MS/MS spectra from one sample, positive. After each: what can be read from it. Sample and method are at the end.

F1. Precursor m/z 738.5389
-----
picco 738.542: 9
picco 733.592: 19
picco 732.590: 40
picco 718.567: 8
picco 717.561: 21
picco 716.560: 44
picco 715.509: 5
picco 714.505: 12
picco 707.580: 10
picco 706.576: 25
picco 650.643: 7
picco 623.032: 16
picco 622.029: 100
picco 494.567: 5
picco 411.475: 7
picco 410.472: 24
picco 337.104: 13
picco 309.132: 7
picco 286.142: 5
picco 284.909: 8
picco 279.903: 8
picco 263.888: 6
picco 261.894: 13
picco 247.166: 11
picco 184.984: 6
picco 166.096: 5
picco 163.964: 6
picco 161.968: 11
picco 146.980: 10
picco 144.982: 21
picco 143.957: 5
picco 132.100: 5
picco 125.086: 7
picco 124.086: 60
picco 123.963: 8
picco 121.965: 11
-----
Not annotated. tR 10.9 min.

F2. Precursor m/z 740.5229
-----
picco 738.539: 3
picco 695.501: 3
picco 601.509: 8
picco 600.506: 41
picco 599.504: 100 C39H67O4+ loss of C2H8NO4P
picco 366.308: 3
picco 365.305: 10 C23H41O3+
picco 337.273: 6 C21H37O3+
picco 306.279: 7 C20H36NO+
picco 264.240: 2
picco 263.237: 9 C18H31O+
picco 184.072: 34
picco 164.008: 2
picco 137.131: 2
picco 123.116: 3
picco 121.101: 3
picco 109.101: 3
picco 95.085: 4
picco 81.070: 2
-----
Ion formula C41H75NO8P+; adduct and structure open. Class: Glycerophospholipids. Confidence 1.00. tR 10.9 min.

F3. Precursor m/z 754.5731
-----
picco 754.574: 33 C43H81NO7P+ precursor
picco 697.508: 4
picco 696.504: 17
picco 695.499: 39 C40H72O7P+ loss of C3H9N
picco 615.565: 2
picco 614.557: 9 C37H77NO3P+ loss of C6H4O4
picco 613.551: 13 C41H73O3+ loss of C2H8NO4P
picco 571.514: 3
picco 550.526: 4
picco 549.518: 9
picco 466.329: 2
picco 393.297: 4
picco 392.292: 18
picco 391.320: 7 C25H43O3+
picco 367.321: 3
picco 365.300: 10
picco 364.292: 31
picco 363.289: 100 C23H39O3+
picco 361.280: 5
picco 332.293: 4 C22H38NO+
picco 307.299: 11 C21H39O+
picco 294.317: 5
picco 271.241: 6 C20H31+
picco 205.196: 2
picco 184.072: 29
picco 175.152: 2
picco 165.089: 12 C10H13O2+
picco 155.012: 2
picco 149.135: 2
picco 146.980: 8
picco 137.133: 4
picco 135.114: 5
picco 123.117: 3
picco 121.098: 3
picco 107.085: 3
picco 95.087: 5
-----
Ion formula C43H81NO7P+; adduct and structure open. Class: Glycerophospholipids. Confidence 0.99. tR 11.0 min.

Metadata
Source given for the study: food metagenome
Mass spectrometer: maXis
Run details: setting: food; extract: ethanol; method: C18 RP-UHPLC, positive mode, Bruker maXis Impact; food type: Worm; material: small meal worm
Study: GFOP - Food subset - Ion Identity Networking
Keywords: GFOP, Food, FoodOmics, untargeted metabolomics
